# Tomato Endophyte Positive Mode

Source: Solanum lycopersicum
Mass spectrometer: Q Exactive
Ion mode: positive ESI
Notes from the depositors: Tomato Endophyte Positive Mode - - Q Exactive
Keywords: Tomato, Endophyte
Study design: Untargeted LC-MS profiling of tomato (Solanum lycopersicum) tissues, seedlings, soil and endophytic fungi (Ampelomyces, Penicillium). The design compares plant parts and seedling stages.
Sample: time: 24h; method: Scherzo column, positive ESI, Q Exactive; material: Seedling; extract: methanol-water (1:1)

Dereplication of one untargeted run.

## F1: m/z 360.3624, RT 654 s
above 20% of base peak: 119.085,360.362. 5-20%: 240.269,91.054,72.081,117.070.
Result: Composition C25H46N+; not identified further. (p = 1.00).
Peaks:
72.081 C4H10N+
91.054 C7H7+
117.070 C9H9+
119.085 C9H11+
240.269 C16H34N+
360.362 C25H46N+ (precursor)

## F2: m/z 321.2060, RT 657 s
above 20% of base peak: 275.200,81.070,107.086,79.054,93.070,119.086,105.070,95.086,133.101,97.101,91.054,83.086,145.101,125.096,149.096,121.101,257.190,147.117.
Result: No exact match. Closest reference: FA 18:2;O3 ([M+H-2H2O]+ 293.2111), shifted by +27.9949 (+CO). Ion formula C19H29O4+.
Peaks:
79.054 C6H7+
81.070 C6H9+
83.086 C6H11+
91.054 C7H7+
93.070 C7H9+
95.086 C7H11+
97.101 C7H13+
105.070 C8H9+
107.086 C8H11+
119.086 C9H11+
121.101 C9H13+
125.096 C8H13O+
133.101 C10H13+
145.101 C11H13+
147.117 C11H15+
149.096 C10H13O+
257.190 C18H25O+
275.200 C18H27O2+

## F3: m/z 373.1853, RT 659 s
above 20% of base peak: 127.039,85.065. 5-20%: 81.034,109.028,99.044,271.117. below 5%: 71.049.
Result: Composition C18H29O8+; not identified further. (p = 0.99).
Peaks:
81.034 C5H5O+
85.065 C5H9O+
99.044 C5H7O2+
109.028 C6H5O2+
127.039 C6H7O3+
271.117 C13H19O6+

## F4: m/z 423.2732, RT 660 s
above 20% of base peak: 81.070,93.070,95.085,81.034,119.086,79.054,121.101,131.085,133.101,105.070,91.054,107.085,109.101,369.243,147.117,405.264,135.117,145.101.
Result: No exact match. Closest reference: cholic acid, CC(CCC(=O)O)C1CCC2C3C(O)CC4CC(O)CCC4(C)C3CC(O)C12C ([M+H]+ 409.2949), shifted by +13.9793 (+O -H2). That gives C24H38O6 ([M+H]+). The formula is firmer than the structure.
Peaks:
79.054 C6H7+
81.034 C5H5O+
81.070 C6H9+
91.054 C7H7+
93.070 C7H9+
95.085 C7H11+
105.070 C8H9+
107.085 C8H11+
109.101 C8H13+
119.086 C9H11+
121.101 C9H13+
131.085 C10H11+
133.101 C10H13+
135.117 C10H15+
145.101 C11H13+
147.117 C11H15+

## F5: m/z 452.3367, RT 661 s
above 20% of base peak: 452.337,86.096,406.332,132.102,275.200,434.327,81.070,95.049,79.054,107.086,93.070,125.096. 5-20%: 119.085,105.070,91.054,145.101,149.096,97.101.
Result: Ion C26H46NO5+, likely [M+H]+ of C26H45NO5; structure open. (p = 0.84).
Peaks:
79.054 C6H7+
81.070 C6H9+
86.096 C5H12N+
91.054 C7H7+
93.070 C7H9+
95.049 C6H7O+
97.101 C7H13+
105.070 C8H9+
107.086 C8H11+
119.085 C9H11+
125.096 C8H13O+
132.102 C6H14NO2+
145.101 C11H13+
149.096 C10H13O+
275.200 C18H27O2+
406.332 C25H44NO3+
434.327 C26H44NO4+
452.337 C26H46NO5+ (precursor)

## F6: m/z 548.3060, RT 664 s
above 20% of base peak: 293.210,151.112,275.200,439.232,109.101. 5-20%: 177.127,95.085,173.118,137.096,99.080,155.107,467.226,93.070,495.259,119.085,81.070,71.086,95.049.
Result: Ion C26H46NO11+, likely [M+NH4]+ of C26H42O11; structure open. (p = 0.96).
Peaks:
71.086 C5H11+
81.070 C6H9+
93.070 C7H9+
95.049 C6H7O+
95.085 C7H11+
99.080 C6H11O+
109.101 C8H13+
119.085 C9H11+
137.096 C9H13O+
151.112 C10H15O+
155.107 C9H15O2+
173.118 C9H17O3+
177.127 C12H17O+
275.200 C18H27O2+
293.210 C18H29O3+
439.232 C23H35O8+
467.226 C24H35O9+
495.259 C26H39O9+

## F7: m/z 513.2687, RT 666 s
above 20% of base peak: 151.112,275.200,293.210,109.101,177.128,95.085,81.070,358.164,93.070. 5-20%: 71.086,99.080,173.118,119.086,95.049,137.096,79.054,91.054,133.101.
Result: Composition C26H41O10+; not identified further. (p = 0.92).
Peaks:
71.086 C5H11+
79.054 C6H7+
81.070 C6H9+
91.054 C7H7+
93.070 C7H9+
95.049 C6H7O+
95.085 C7H11+
99.080 C6H11O+
109.101 C8H13+
119.086 C9H11+
133.101 C10H13+
137.096 C9H13O+
151.112 C10H15O+
173.118 C9H17O3+
177.128 C12H17O+
275.200 C18H27O2+
293.210 C18H29O3+

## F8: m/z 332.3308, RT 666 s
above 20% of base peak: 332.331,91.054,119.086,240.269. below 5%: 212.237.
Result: Composition C23H42N+; not identified further. (p = 1.00).
Peaks:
91.054 C7H7+
119.086 C9H11+
212.237 C14H30N+
240.269 C16H34N+
332.331 C23H42N+ (precursor)

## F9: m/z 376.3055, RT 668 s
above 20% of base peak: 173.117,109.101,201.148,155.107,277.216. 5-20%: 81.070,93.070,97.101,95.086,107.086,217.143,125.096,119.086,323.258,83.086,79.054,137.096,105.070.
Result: Ion C20H42NO5+, likely [M+NH4]+ of C20H38O5; structure open. (p = 0.91).
Peaks:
79.054 C6H7+
81.070 C6H9+
83.086 C6H11+
93.070 C7H9+
95.086 C7H11+
97.101 C7H13+
105.070 C8H9+
107.086 C8H11+
109.101 C8H13+
119.086 C9H11+
125.096 C8H13O+
137.096 C9H13O+
155.107 C9H15O2+
173.117 C9H17O3+
201.148 C11H21O3+
217.143 C11H21O4+
277.216 C18H29O2+
323.258 C20H35O3+

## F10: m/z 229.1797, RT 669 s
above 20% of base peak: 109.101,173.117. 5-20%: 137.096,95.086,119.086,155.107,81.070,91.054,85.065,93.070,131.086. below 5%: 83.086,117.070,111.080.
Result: Ion C13H25O3+, likely [M+H]+ of C13H24O3; structure open. (p = 0.93).
Structure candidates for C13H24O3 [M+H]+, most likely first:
butyl 9-oxononanoate, CCCCOC(=O)CCCCCCCC=O, p=0.15
butyl 8-oxononanoate, CCCCOC(=O)CCCCCCC(C)=O, p=0.05
something else, p=0.80
Peaks:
81.070 C6H9+
83.086 C6H11+
85.065 C5H9O+
91.054 C7H7+
93.070 C7H9+
95.086 C7H11+
109.101 C8H13+
117.070 C9H9+
119.086 C9H11+
131.086 C10H11+
155.107 C9H15O2+
173.117 C9H17O3+

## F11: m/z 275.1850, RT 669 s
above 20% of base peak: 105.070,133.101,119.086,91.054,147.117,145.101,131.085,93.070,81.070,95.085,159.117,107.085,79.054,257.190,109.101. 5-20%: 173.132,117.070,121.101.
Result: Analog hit: a known compound | CC1C2=CC(=O)OC2(O)CC2C1C(O)CC1C(C)(CO)CCCC21C | [M+H]+ | delta -76.0313 | -C6H4. That gives C14H26O5 ([M+H]+). The link is tentative.
Peaks:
79.054 C6H7+
81.070 C6H9+
91.054 C7H7+
93.070 C7H9+
95.085 C7H11+
105.070 C8H9+
107.085 C8H11+
109.101 C8H13+
117.070 C9H9+
119.086 C9H11+
121.101 C9H13+
131.085 C10H11+
133.101 C10H13+
145.101 C11H13+
147.117 C11H15+
159.117 C12H15+
173.132 C13H17+

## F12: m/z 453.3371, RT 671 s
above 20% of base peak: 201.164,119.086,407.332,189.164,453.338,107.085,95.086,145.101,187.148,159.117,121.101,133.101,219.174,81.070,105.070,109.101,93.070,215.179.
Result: The ion is best explained as C30H45O3+.
Peaks:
81.070 C6H9+
93.070 C7H9+
95.086 C7H11+
105.070 C8H9+
107.085 C8H11+
109.101 C8H13+
119.086 C9H11+
121.101 C9H13+
133.101 C10H13+
145.101 C11H13+
159.117 C12H15+
187.148 C14H19+
189.164 C14H21+
201.164 C15H21+
215.179 C16H23+
219.174 C15H23O+
407.332 C29H43O+
453.338 C30H45O3+ (precursor)

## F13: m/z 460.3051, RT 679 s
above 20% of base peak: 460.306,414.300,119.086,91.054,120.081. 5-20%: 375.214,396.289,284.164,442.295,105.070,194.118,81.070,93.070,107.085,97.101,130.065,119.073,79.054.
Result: Composition C27H42NO5+; not identified further. (p = 0.99).
Peaks:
79.054 C6H7+
81.070 C6H9+
91.054 C7H7+
93.070 C7H9+
97.101 C7H13+
105.070 C8H9+
107.085 C8H11+
119.086 C9H11+
120.081 C8H10N+
130.065 C9H8N+
194.118 C11H16NO2+
284.164 C18H22NO2+
396.289 C26H38NO2+
414.300 C26H40NO3+
442.295 C27H40NO4+
460.306 C27H42NO5+ (precursor)

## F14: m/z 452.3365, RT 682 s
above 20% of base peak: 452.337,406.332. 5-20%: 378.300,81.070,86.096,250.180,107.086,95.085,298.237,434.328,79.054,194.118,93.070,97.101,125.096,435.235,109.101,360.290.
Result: Composition C26H46NO5+; not identified further. (p = 0.99).
Peaks:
79.054 C6H7+
81.070 C6H9+
86.096 C5H12N+
93.070 C7H9+
95.085 C7H11+
97.101 C7H13+
107.086 C8H11+
109.101 C8H13+
125.096 C8H13O+
194.118 C11H16NO2+
250.180 C15H24NO2+
298.237 C17H32NO3+
360.290 C23H38NO2+
378.300 C23H40NO3+
406.332 C25H44NO3+
434.328 C26H44NO4+
452.337 C26H46NO5+ (precursor)

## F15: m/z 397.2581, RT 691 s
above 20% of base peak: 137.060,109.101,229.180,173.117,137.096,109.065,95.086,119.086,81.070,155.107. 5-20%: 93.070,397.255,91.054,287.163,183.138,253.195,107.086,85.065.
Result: Composition C22H37O6+; not identified further. (p = 0.92).
Peaks:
81.070 C6H9+
85.065 C5H9O+
91.054 C7H7+
93.070 C7H9+
95.086 C7H11+
107.086 C8H11+
109.065 C7H9O+
109.101 C8H13+
119.086 C9H11+
137.060 C8H9O2+
137.096 C9H13O+
155.107 C9H15O2+
173.117 C9H17O3+
183.138 C11H19O2+
229.180 C13H25O3+
253.195 C19H25+
397.255 C22H37O6+ (precursor)

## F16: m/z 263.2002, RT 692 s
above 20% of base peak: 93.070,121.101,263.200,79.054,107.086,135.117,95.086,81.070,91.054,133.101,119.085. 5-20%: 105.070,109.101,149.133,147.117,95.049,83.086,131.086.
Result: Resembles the [M+H-H2O]+ spectrum of FA 18:3;O (m/z 277.2162); the precursor differs by -CH2. That gives C17H27O2+. The formula is firmer than the structure.
Peaks:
79.054 C6H7+
81.070 C6H9+
83.086 C6H11+
91.054 C7H7+
93.070 C7H9+
95.049 C6H7O+
95.086 C7H11+
105.070 C8H9+
107.086 C8H11+
109.101 C8H13+
119.085 C9H11+
121.101 C9H13+
131.086 C10H11+
133.101 C10H13+
135.117 C10H15+
147.117 C11H15+
149.133 C11H17+
263.200 C17H27O2+ (precursor)

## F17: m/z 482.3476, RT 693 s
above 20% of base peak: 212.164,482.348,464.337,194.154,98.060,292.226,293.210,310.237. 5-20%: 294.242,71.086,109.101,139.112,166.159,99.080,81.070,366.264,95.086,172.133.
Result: Formula C27H47NO6 ([M+H]+), rings plus double bonds: 5. No structure assigned.
Peaks:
71.086 C5H11+
81.070 C6H9+
95.086 C7H11+
98.060 C5H8NO+
99.080 C6H11O+
109.101 C8H13+
139.112 C9H15O+
166.159 C11H20N+
172.133 C9H18NO2+
194.154 C12H20NO+
212.164 C12H22NO2+
292.226 C18H30NO2+
293.210 C18H29O3+
294.242 C18H32NO2+
310.237 C18H32NO3+
366.264 C21H36NO4+
464.337 C27H46NO5+
482.348 C27H48NO6+ (precursor)

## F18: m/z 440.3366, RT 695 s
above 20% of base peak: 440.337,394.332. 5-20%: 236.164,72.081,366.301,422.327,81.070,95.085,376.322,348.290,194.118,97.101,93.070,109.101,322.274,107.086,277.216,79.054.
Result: Composition C25H46NO5+; not identified further. (p = 0.97).
Peaks:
72.081 C4H10N+
79.054 C6H7+
81.070 C6H9+
93.070 C7H9+
95.085 C7H11+
97.101 C7H13+
107.086 C8H11+
109.101 C8H13+
194.118 C11H16NO2+
236.164 C14H22NO2+
277.216 C18H29O2+
322.274 C20H36NO2+
348.290 C22H38NO2+
366.301 C22H40NO3+
376.322 C24H42NO2+
394.332 C24H44NO3+
422.327 C25H44NO4+
440.337 C25H46NO5+ (precursor)

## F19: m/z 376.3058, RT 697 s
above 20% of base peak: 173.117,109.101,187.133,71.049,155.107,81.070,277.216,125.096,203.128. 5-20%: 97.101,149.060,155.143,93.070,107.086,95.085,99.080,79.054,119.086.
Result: Ion C20H42NO5+, likely [M+NH4]+ of C20H38O5; structure open. (p = 0.94).
Peaks:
71.049 C4H7O+
79.054 C6H7+
81.070 C6H9+
93.070 C7H9+
95.085 C7H11+
97.101 C7H13+
99.080 C6H11O+
107.086 C8H11+
109.101 C8H13+
119.086 C9H11+
125.096 C8H13O+
149.060 C9H9O2+
155.107 C9H15O2+
155.143 C10H19O+
173.117 C9H17O3+
187.133 C10H19O3+
203.128 C10H19O4+
277.216 C18H29O2+

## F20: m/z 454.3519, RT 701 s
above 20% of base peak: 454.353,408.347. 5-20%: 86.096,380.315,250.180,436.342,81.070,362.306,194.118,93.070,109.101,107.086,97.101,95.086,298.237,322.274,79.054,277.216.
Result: Ion C26H48NO5+, likely [M+H]+ of C26H47NO5; structure open. (p = 0.75).
Peaks:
79.054 C6H7+
81.070 C6H9+
86.096 C5H12N+
93.070 C7H9+
95.086 C7H11+
97.101 C7H13+
107.086 C8H11+
109.101 C8H13+
194.118 C11H16NO2+
250.180 C15H24NO2+
277.216 C18H29O2+
298.237 C17H32NO3+
322.274 C20H36NO2+
362.306 C23H40NO2+
380.315 C23H42NO3+
408.347 C25H46NO3+
436.342 C26H46NO4+
454.353 C26H48NO5+ (precursor)

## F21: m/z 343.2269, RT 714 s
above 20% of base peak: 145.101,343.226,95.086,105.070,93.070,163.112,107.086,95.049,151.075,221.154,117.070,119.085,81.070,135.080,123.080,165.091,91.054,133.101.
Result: Composition C22H31O3+; not identified further. (p = 1.00).
Peaks:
81.070 C6H9+
91.054 C7H7+
93.070 C7H9+
95.049 C6H7O+
95.086 C7H11+
105.070 C8H9+
107.086 C8H11+
117.070 C9H9+
119.085 C9H11+
123.080 C8H11O+
133.101 C10H13+
135.080 C9H11O+
145.101 C11H13+
151.075 C9H11O2+
163.112 C11H15O+
165.091 C10H13O2+
221.154 C14H21O2+
343.226 C22H31O3+ (precursor)

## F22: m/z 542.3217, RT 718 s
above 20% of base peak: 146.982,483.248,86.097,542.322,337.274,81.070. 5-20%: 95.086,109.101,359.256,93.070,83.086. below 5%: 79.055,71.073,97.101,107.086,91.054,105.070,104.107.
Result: Ion C26H50NNaO7P+, likely [M+Na]+ of C26H50NO7P; structure open. (p = 0.98).
Peaks:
79.055 C6H7+
81.070 C6H9+
83.086 C6H11+
86.097 C5H12N+
93.070 C7H9+
95.086 C7H11+
109.101 C8H13+
146.982 C2H5NaO4P+
337.274 C21H37O3+
359.256 C21H36NaO3+
483.248 C23H41NaO7P+
542.322 C26H50NNaO7P+ (precursor)

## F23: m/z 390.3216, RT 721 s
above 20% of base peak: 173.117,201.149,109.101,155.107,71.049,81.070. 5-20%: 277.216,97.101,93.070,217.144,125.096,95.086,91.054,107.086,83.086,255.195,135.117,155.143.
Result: Ion C21H44NO5+, likely [M+NH4]+ of C21H40O5; structure open. (p = 0.93).
Peaks:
71.049 C4H7O+
81.070 C6H9+
83.086 C6H11+
91.054 C7H7+
93.070 C7H9+
95.086 C7H11+
97.101 C7H13+
107.086 C8H11+
109.101 C8H13+
125.096 C8H13O+
135.117 C10H15+
155.107 C9H15O2+
155.143 C10H19O+
173.117 C9H17O3+
201.149 C11H21O3+
217.144 C11H21O4+
277.216 C18H29O2+

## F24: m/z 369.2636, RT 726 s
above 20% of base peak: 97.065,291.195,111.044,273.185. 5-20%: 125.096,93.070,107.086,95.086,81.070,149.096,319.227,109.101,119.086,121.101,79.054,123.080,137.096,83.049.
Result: Composition C21H37O5+; not identified further. (p = 1.00).
Peaks:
79.054 C6H7+
81.070 C6H9+
83.049 C5H7O+
93.070 C7H9+
95.086 C7H11+
97.065 C6H9O+
107.086 C8H11+
109.101 C8H13+
111.044 C6H7O2+
119.086 C9H11+
121.101 C9H13+
123.080 C8H11O+
125.096 C8H13O+
137.096 C9H13O+
149.096 C10H13O+
273.185 C18H25O2+
291.195 C18H27O3+
319.227 C20H31O3+

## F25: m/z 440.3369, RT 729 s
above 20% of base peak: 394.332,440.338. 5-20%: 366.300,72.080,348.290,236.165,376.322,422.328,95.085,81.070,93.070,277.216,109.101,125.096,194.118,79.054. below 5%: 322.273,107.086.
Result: Composition C25H46NO5+; not identified further. (p = 0.97).
Peaks:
72.080 C4H10N+
79.054 C6H7+
81.070 C6H9+
93.070 C7H9+
95.085 C7H11+
107.086 C8H11+
109.101 C8H13+
125.096 C8H13O+
194.118 C11H16NO2+
236.165 C14H22NO2+
277.216 C18H29O2+
322.273 C20H36NO2+
348.290 C22H38NO2+
366.300 C22H40NO3+
376.322 C24H42NO2+
394.332 C24H44NO3+
422.328 C25H44NO4+
440.338 C25H46NO5+ (precursor)

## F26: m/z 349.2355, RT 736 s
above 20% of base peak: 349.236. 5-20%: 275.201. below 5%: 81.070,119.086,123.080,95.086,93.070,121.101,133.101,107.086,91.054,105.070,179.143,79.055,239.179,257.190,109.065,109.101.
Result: Ion C19H34NaO4+, likely [M+Na]+ of C19H34O4; structure open. This ion alone may not settle the call. (p = 0.92).
Peaks:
79.055 C6H7+
81.070 C6H9+
91.054 C7H7+
93.070 C7H9+
95.086 C7H11+
105.070 C8H9+
107.086 C8H11+
109.065 C7H9O+
109.101 C8H13+
119.086 C9H11+
121.101 C9H13+
123.080 C8H11O+
133.101 C10H13+
179.143 C12H19O+
239.179 C18H23+
257.190 C18H25O+
275.201 C18H27O2+
349.236 C19H34NaO4+ (precursor)

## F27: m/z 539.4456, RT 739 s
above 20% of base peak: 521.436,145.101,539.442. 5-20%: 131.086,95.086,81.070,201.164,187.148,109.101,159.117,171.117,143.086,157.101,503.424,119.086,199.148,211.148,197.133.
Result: Best ion formula, uncertain: C36H59O3+. (p = 0.78).
Peaks:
81.070 C6H9+
95.086 C7H11+
109.101 C8H13+
119.086 C9H11+
131.086 C10H11+
143.086 C11H11+
145.101 C11H13+
157.101 C12H13+
159.117 C12H15+
171.117 C13H15+
187.148 C14H19+
197.133 C15H17+
199.148 C15H19+
201.164 C15H21+
211.148 C16H19+
503.424 C36H55O+
521.436 C36H57O2+
539.442 C36H59O3+ (precursor)

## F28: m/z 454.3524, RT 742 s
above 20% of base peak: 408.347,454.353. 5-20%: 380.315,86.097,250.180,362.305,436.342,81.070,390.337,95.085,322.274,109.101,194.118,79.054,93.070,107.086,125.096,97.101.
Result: Ion C26H48NO5+, likely [M+H]+ of C26H47NO5; structure open. (p = 0.75).
Peaks:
79.054 C6H7+
81.070 C6H9+
86.097 C5H12N+
93.070 C7H9+
95.085 C7H11+
97.101 C7H13+
107.086 C8H11+
109.101 C8H13+
125.096 C8H13O+
194.118 C11H16NO2+
250.180 C15H24NO2+
322.274 C20H36NO2+
362.305 C23H40NO2+
380.315 C23H42NO3+
390.337 C25H44NO2+
408.347 C25H46NO3+
436.342 C26H46NO4+
454.353 C26H48NO5+ (precursor)

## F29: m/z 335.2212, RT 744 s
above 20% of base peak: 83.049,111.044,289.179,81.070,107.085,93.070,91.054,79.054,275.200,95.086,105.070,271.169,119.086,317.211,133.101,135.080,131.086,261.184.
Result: Composition C20H31O4+; not identified further. (p = 1.00).
Peaks:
79.054 C6H7+
81.070 C6H9+
83.049 C5H7O+
91.054 C7H7+
93.070 C7H9+
95.086 C7H11+
105.070 C8H9+
107.085 C8H11+
111.044 C6H7O2+
119.086 C9H11+
131.086 C10H11+
133.101 C10H13+
135.080 C9H11O+
261.184 C17H25O2+
271.169 C18H23O2+
275.200 C18H27O2+
289.179 C18H25O3+
317.211 C20H29O3+
